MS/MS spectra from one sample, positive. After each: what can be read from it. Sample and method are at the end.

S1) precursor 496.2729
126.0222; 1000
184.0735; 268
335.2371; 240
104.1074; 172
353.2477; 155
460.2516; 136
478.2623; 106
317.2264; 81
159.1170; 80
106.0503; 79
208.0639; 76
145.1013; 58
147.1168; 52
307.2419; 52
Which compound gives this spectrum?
Ion formula probably C26H42NO6S+. Class: Steroids and steroid derivatives. Eluted at 3.3 min.
Fragment ions: 104.1074 = C5H14NO+; 106.0503 = C3H8NO3+; 126.0222 = C2H8NO3S+; 145.1013 = C11H13+; 147.1168 = C11H15+; 159.1170 = C12H15+; 184.0735 = C9H12O4+•; 208.0639 = C7H14NO4S+; 307.2419 = C23H31+ (loss of C3H11NO6S); 317.2264 = C24H29+ (loss of C2H13NO6S); 335.2371 = C24H31O+ (loss of C2H11NO5S); 353.2477 = C24H33O2+ (loss of C2H9NO4S); 460.2516 = C26H38NO4S+ (loss of 2 H2O); 478.2623 = C26H40NO5S+ (loss of H2O)

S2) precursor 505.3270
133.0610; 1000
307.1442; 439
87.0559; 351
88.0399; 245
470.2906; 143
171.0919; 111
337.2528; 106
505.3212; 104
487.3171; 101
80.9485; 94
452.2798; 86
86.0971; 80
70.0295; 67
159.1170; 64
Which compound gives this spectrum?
Ion C28H45N2O6+, likely [M+H]+ of C28H44N2O6; structure open. Eluted at 3.3 min.
Fragment ions: 70.0295 = C3H4NO+; 86.0971 = C5H12N+; 87.0559 = C3H7N2O+; 88.0399 = C3H6NO2+; 133.0610 = C4H9N2O3+; 159.1170 = C12H15+; 171.0919 = C11H11N2+; 337.2528 = C24H33O+ (loss of C4H12N2O5); 452.2798 = C28H38NO4+ (loss of 2 H2O + NH3); 470.2906 = C28H40NO5+ (loss of H2O + NH3); 487.3171 = C28H43N2O5+ (loss of H2O)
Possible structures for C28H44N2O6 [M+H]+ (probability): 7-oxoargininolithocholic acid, CC(CCC(=O)NC(CC(N)=O)C(=O)O)C1CCC2C3C(=O)CC4CC(O)CCC4(C)C3CCC12C: 0.28; CC(CCC(=O)NC(CC(N)=O)C(=O)O)C1CCC2C3CC(=O)C4CC(O)CCC4(C)C3CCC12C (in silico): 0.10; something else: 0.62

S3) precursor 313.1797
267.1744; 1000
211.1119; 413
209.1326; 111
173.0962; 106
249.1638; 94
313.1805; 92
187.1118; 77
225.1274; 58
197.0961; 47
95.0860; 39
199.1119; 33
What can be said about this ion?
Ion formula C20H25O3+; adduct and structure open. Eluted at 3.3 min.
Fragment ions: 173.0962 = C12H13O+ (loss of C8H12O2); 187.1118 = C13H15O+ (loss of C7H10O2); 197.0961 = C14H13O+ (loss of C6H12O2); 209.1326 = C16H17+ (loss of C4H8O3); 211.1119 = C15H15O+ (loss of C5H10O2); 225.1274 = C16H17O+ (loss of C4H8O2); 249.1638 = C19H21+ (loss of CH2O2 + H2O); 267.1744 = C19H23O+ (loss of CH2O2); 313.1805 = C20H25O3+ (precursor)

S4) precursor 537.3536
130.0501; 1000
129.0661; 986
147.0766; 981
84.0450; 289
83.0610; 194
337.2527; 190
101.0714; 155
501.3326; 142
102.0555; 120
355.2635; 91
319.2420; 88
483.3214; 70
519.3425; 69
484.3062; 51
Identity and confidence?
Gln-CA, C29H48N2O7, [M+H]+, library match (level 2). SMILES NC(=O)CCC(NC(=O)CCC(C)C1CCC2C3C(O)CC4CC(O)CCC4(C)C3CC(O)C12C)C(=O)O Ambiguous: Gln-aMCA (CC(CCC(=O)NC(CCC(N)=O)C(=O)O)C1CCC2C3C(O)C(O)C4CC(O)CCC4(C)C3CCC12C) fits too. Eluted at 3.3 min.
Fragment ions: 83.0610 = C4H7N2+; 84.0450 = C4H6NO+; 101.0714 = C4H9N2O+; 102.0555 = C4H8NO2+; 129.0661 = C5H9N2O2+; 130.0501 = C5H8NO3+; 147.0766 = C5H11N2O3+; 355.2635 = C24H35O2+ (loss of C5H14N2O5); 483.3214 = C29H43N2O4+ (loss of 3 H2O); 484.3062 = C29H42NO5+ (loss of 2 H2O + NH3); 501.3326 = C29H45N2O5+ (loss of 2 H2O); 519.3425 = C29H47N2O6+ (loss of H2O)

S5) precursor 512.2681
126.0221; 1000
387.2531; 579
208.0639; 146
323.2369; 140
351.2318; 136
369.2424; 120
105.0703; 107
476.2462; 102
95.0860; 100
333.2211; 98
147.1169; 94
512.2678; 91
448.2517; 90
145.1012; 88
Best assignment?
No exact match. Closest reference: taurohyocholic acid, CC(CCC(=O)NCCS(=O)(=O)O)C1CCC2C3C(O)C(O)C4CC(O)CCC4(C)C3CCC12C ([M+H-2H2O]+ 480.2778), shifted by +31.9898 (+O2). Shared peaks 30, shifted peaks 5. Ion formula C26H42NO7S+. Probably two more oxygens; the site is not known. Treat the relationship as a lead only. Eluted at 3.4 min.
Fragment ions: 95.0860 = C7H11+; 105.0703 = C8H9+; 126.0221 = C2H8NO3S+; 145.1012 = C11H13+; 147.1169 = C11H15+; 208.0639 = C7H14NO4S+; 351.2318 = C24H31O2+ (loss of C2H11NO5S); 369.2424 = C24H33O3+ (loss of C2H9NO4S); 387.2531 = C24H35O4+ (loss of C2H7NO3S); 512.2678 = C26H42NO7S+ (precursor)

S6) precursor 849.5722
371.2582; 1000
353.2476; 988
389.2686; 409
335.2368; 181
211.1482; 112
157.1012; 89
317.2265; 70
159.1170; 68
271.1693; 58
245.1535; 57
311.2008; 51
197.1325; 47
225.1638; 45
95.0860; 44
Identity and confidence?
Ion formula C48H81O12+; adduct and structure open. Eluted at 3.4 min.
Fragment ions: 95.0860 = C7H11+; 157.1012 = C12H13+; 159.1170 = C12H15+; 197.1325 = C15H17+; 211.1482 = C16H19+; 225.1638 = C17H21+; 245.1535 = C16H21O2+; 271.1693 = C18H23O2+; 311.2008 = C21H27O2+; 317.2265 = C24H29+; 335.2368 = C24H31O+; 353.2476 = C24H33O2+; 371.2582 = C24H35O3+; 389.2686 = C24H37O4+
Possible structures for C24H40O6 [2M+H]+ (probability): CC(CCC(=O)O)C1CCC2C3C(O)C(O)C4CC(O)CCC4(C)C3CC(O)C12C: 0.30; 1beta-Hydroxycholic acid, CC(CCC(=O)O)C1CCC2C3C(O)CC4CC(O)CC(O)C4(C)C3CC(O)C12C: 0.07; 2b-Hydroxycholate, CC(CCC(=O)O)C1CCC2C3C(O)CC4CC(O)C(O)CC4(C)C3CC(O)C12C: 0.06; CC(CCC(=O)O)C1CCC2C3C(O)CC4(O)CC(O)CCC4(C)C3CC(O)C12C: 0.04; something else: 0.53

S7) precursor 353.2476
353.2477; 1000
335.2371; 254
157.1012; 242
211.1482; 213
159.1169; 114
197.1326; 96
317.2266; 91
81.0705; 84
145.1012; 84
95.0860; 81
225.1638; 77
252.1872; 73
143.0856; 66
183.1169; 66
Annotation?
Ion formula C24H33O2+; adduct and structure open. May be an in-source fragment. Eluted at 3.4 min.
Fragment ions: 81.0705 = C6H9+; 95.0860 = C7H11+; 143.0856 = C11H11+; 145.1012 = C11H13+; 157.1012 = C12H13+ (loss of C12H20O2); 159.1169 = C12H15+ (loss of C12H18O2); 183.1169 = C14H15+ (loss of C10H18O2); 197.1326 = C15H17+ (loss of C9H16O2); 211.1482 = C16H19+ (loss of C8H14O2); 225.1638 = C17H21+ (loss of C7H12O2); 252.1872 = C19H24+•; 317.2266 = C24H29+ (loss of 2 H2O); 335.2371 = C24H31O+ (loss of H2O); 353.2477 = C24H33O2+ (precursor)

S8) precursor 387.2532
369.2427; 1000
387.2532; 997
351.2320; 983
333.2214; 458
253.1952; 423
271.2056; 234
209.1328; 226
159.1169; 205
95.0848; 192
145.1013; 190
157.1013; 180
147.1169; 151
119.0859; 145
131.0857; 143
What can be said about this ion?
Ion formula C24H35O4+; adduct and structure open. Class: Steroids and steroid derivatives. Eluted at 3.4 min.
Fragment ions: 95.0848 = C7H11+; 119.0859 = C9H11+; 131.0857 = C10H11+; 145.1013 = C11H13+; 147.1169 = C11H15+; 157.1013 = C12H13+; 159.1169 = C12H15+; 209.1328 = C16H17+ (loss of C8H18O4); 253.1952 = C19H25+ (loss of C5H10O4); 271.2056 = C19H27O+ (loss of C5H8O3); 333.2214 = C24H29O+ (loss of 3 H2O); 351.2320 = C24H31O2+ (loss of 2 H2O); 369.2427 = C24H33O3+ (loss of H2O); 387.2532 = C24H35O4+ (precursor)
Possible structures (probability): 12alpha-hydroxy-3-oxochola-4,6-dien-24-oate, CC(CCC(=O)O)C1CCC2C3C=CC4=CC(=O)CCC4(C)C3CC(O)C12C as [M+H]+: 0.20; 3alpha,12alpha-Dihydroxy-6-oxo-5beta-chol-7-en-24-oic Acid, CC(CCC(=O)O)C1CCC2C3=CC(=O)C4CC(O)CCC4(C)C3CC(O)C21C as [M+H-H2O]+: 0.06; something else: 0.74

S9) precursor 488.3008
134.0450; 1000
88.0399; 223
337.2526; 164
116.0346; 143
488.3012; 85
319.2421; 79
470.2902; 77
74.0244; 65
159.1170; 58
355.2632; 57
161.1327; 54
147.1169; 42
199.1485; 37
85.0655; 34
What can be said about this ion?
Ion C28H42NO6+, likely [M+H-2H2O]+ of C28H45NO8; structure open. Class: Steroids and steroid derivatives. Eluted at 3.5 min.
Fragment ions: 74.0244 = C2H4NO2+; 88.0399 = C3H6NO2+; 116.0346 = C4H6NO3+; 134.0450 = C4H8NO4+; 147.1169 = C11H15+; 159.1170 = C12H15+; 161.1327 = C12H17+; 319.2421 = C24H31+ (loss of C4H11NO6); 337.2526 = C24H33O+ (loss of C4H9NO5); 355.2632 = C24H35O2+ (loss of C4H7NO4); 470.2902 = C28H40NO5+ (loss of H2O); 488.3012 = C28H42NO6+ (precursor)
Possible structures (probability): Asp-bMCA, CC(CCC(=O)NC(CC(=O)O)C(=O)O)C1CCC2C3C(O)C(O)C4CC(O)CCC4(C)C3CCC12C as [M+H-2H2O]+ (in silico): 0.19; 7-oxoasparaginolithocholic acid, CC(CCC(=O)NC(CC(=O)O)C(=O)O)C1CCC2C3C(=O)CC4CC(O)CCC4(C)C3CCC12C as [M+H-H2O]+: 0.07; something else: 0.74

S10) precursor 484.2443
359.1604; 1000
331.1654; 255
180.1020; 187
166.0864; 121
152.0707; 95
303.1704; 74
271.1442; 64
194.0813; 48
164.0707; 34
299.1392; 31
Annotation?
Ion C26H34N3O6+, likely [M+H]+ of C26H33N3O6; structure open. Eluted at 3.5 min.
Fragment ions: 152.0707 = C8H10NO2+; 166.0864 = C9H12NO2+; 180.1020 = C10H14NO2+; 194.0813 = C10H12NO3+; 271.1442 = C16H19N2O2+; 303.1704 = C17H23N2O3+ (loss of C9H11NO3); 331.1654 = C18H23N2O4+ (loss of C8H11NO2); 359.1604 = C19H23N2O5+ (loss of C7H11NO)

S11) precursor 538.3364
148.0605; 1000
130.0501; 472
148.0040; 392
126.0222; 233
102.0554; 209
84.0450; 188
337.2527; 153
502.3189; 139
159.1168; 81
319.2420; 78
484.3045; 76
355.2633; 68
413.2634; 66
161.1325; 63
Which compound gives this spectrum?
Ion C29H48NO8+, likely [M+H]+ of C29H47NO8; structure open. Class: Steroids and steroid derivatives. Eluted at 3.5 min.
Fragment ions: 84.0450 = C4H6NO+; 102.0554 = C4H8NO2+; 130.0501 = C5H8NO3+; 148.0605 = C5H10NO4+; 159.1168 = C12H15+; 161.1325 = C12H17+; 355.2633 = C24H35O2+ (loss of C5H13NO6); 502.3189 = C29H44NO6+ (loss of 2 H2O)

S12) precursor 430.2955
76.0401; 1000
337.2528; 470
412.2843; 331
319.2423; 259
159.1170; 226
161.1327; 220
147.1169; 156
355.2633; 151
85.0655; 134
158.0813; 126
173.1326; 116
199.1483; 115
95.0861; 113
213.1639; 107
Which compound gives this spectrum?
Ion formula C26H40NO4+; adduct and structure open. Class: Steroids and steroid derivatives. Eluted at 3.5 min.
Fragment ions: 76.0401 = C2H6NO2+; 85.0655 = C5H9O+; 95.0861 = C7H11+; 147.1169 = C11H15+; 158.0813 = C7H12NO3+; 159.1170 = C12H15+; 161.1327 = C12H17+; 173.1326 = C13H17+; 199.1483 = C15H19+; 213.1639 = C16H21+; 319.2423 = C24H31+ (loss of C2H9NO4); 337.2528 = C24H33O+ (loss of C2H7NO3); 355.2633 = C24H35O2+ (loss of C2H5NO2); 412.2843 = C26H38NO3+ (loss of H2O)

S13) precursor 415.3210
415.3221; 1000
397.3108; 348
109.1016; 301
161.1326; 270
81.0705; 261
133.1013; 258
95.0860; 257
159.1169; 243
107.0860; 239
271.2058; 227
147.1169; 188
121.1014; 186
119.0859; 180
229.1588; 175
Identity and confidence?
Ion formula C27H43O3+; adduct and structure open. Class: Steroids and steroid derivatives. Eluted at 3.6 min.
Fragment ions: 81.0705 = C6H9+; 95.0860 = C7H11+; 107.0860 = C8H11+; 109.1016 = C8H13+; 119.0859 = C9H11+; 121.1014 = C9H13+; 133.1013 = C10H13+; 147.1169 = C11H15+; 159.1169 = C12H15+; 161.1326 = C12H17+; 229.1588 = C16H21O+ (loss of C11H22O2); 271.2058 = C19H27O+ (loss of C8H16O2); 397.3108 = C27H41O2+ (loss of H2O); 415.3221 = C27H43O3+ (precursor)

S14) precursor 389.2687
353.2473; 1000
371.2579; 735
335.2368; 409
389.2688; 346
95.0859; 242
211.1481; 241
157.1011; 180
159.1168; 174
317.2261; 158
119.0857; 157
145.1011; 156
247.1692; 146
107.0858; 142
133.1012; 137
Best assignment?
Ion formula C24H37O4+; adduct and structure open. Class: Steroids and steroid derivatives. Eluted at 3.6 min.
Fragment ions: 95.0859 = C7H11+; 107.0858 = C8H11+; 119.0857 = C9H11+; 133.1012 = C10H13+; 145.1011 = C11H13+; 157.1011 = C12H13+; 159.1168 = C12H15+; 211.1481 = C16H19+ (loss of C8H18O4); 247.1692 = C16H23O2+ (loss of C8H14O2); 317.2261 = C24H29+ (loss of H8O4); 335.2368 = C24H31O+ (loss of 3 H2O); 353.2473 = C24H33O2+ (loss of 2 H2O); 371.2579 = C24H35O3+ (loss of H2O); 389.2688 = C24H37O4+ (precursor)

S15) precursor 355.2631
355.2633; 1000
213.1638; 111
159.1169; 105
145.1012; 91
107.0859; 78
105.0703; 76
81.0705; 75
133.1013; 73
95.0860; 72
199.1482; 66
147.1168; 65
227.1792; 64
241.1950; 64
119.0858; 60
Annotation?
Ion formula C24H35O2+; adduct and structure open. Class: Steroids and steroid derivatives. Eluted at 3.7 min.
Fragment ions: 81.0705 = C6H9+; 95.0860 = C7H11+; 105.0703 = C8H9+; 107.0859 = C8H11+; 119.0858 = C9H11+; 133.1013 = C10H13+; 145.1012 = C11H13+; 147.1168 = C11H15+; 159.1169 = C12H15+ (loss of C12H20O2); 199.1482 = C15H19+ (loss of C9H16O2); 213.1638 = C16H21+ (loss of C8H14O2); 227.1792 = C17H23+ (loss of C7H12O2); 241.1950 = C18H25+ (loss of C6H10O2); 355.2633 = C24H35O2+ (precursor)

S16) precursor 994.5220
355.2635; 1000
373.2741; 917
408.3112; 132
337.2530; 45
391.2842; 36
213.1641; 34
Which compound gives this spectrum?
No annotation. Eluted at 3.7 min.

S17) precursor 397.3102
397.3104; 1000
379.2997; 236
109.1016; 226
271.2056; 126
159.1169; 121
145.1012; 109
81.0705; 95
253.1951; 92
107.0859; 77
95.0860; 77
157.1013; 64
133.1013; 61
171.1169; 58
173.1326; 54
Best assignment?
Ion formula C27H41O2+; adduct and structure open. Class: Steroids and steroid derivatives. Eluted at 3.7 min.
Fragment ions: 81.0705 = C6H9+; 95.0860 = C7H11+; 107.0859 = C8H11+; 109.1016 = C8H13+; 133.1013 = C10H13+; 145.1012 = C11H13+; 157.1013 = C12H13+; 159.1169 = C12H15+; 171.1169 = C13H15+; 173.1326 = C13H17+; 253.1951 = C19H25+ (loss of C8H16O2); 271.2056 = C19H27O+ (loss of C8H14O); 379.2997 = C27H39O+ (loss of H2O); 397.3104 = C27H41O2+ (precursor)

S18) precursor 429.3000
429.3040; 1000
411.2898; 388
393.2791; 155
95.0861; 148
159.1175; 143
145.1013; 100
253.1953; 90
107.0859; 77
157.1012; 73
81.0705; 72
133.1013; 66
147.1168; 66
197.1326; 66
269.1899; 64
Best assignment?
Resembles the [M+H]+ spectrum of 9-acetyl-17-hydroxy-10,14-dimethyl-20-oxahexacyclo[11.9.0.0<2,10>.0<4,9>.0<14, 19>.0<19,21>]docosane (CC(=O)C12CCCCC1CC1C3CC4OC45CC(O)CCC5(C)C3CCC12C, m/z 387.2894); the precursor differs by +C2H2O. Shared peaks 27, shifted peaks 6. Likely C27H40O4, observed as [M+H]+. The scaffold is a hypothesis. Eluted at 3.7 min.
Fragment ions: 81.0705 = C6H9+; 95.0861 = C7H11+; 107.0859 = C8H11+; 133.1013 = C10H13+; 145.1013 = C11H13+; 147.1168 = C11H15+; 157.1012 = C12H13+; 159.1175 = C12H15+; 197.1326 = C15H17+; 269.1899 = C19H25O+ (loss of C8H16O3); 393.2791 = C27H37O2+ (loss of 2 H2O); 411.2898 = C27H39O3+ (loss of H2O); 429.3040 = C27H41O4+ (precursor)

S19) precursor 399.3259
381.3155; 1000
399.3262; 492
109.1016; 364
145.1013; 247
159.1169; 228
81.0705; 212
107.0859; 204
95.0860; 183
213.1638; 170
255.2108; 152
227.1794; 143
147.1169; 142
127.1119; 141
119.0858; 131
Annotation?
Ion formula C27H43O2+; adduct and structure open. Eluted at 3.8 min.
Fragment ions: 81.0705 = C6H9+; 95.0860 = C7H11+; 107.0859 = C8H11+; 109.1016 = C8H13+; 119.0858 = C9H11+; 127.1119 = C8H15O+; 145.1013 = C11H13+; 147.1169 = C11H15+; 159.1169 = C12H15+; 213.1638 = C16H21+ (loss of C11H22O2); 227.1794 = C17H23+ (loss of C10H20O2); 255.2108 = C19H27+ (loss of C8H16O2); 381.3155 = C27H41O+ (loss of H2O); 399.3262 = C27H43O2+ (precursor)

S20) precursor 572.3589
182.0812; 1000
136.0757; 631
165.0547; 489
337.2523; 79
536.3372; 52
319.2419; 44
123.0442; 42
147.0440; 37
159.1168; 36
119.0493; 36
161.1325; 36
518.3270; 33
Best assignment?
Ion C33H50NO7+, likely [M+H]+ of C33H49NO7; structure open. Class: Steroids and steroid derivatives. Eluted at 3.8 min.
Fragment ions: 123.0442 = C7H7O2+; 136.0757 = C8H10NO+; 165.0547 = C9H9O3+; 182.0812 = C9H12NO3+; 319.2419 = C24H31+; 337.2523 = C24H33O+; 536.3372 = C33H46NO5+ (loss of 2 H2O)

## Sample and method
Sample origin: Mus musculus
Mass spectrometer: Q Exactive
Preparation in this study: Fecal extracts and synthetic bile acid standards analysed by LC-MS/MS on a Q Exactive; some samples spiked with standards at 0.3 uM.
Genotype: ApoE knockout
Treatment: no spike-in
Material: feces
Study: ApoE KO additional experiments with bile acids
Tags: Fecal, Mice, Bile acids
MassIVE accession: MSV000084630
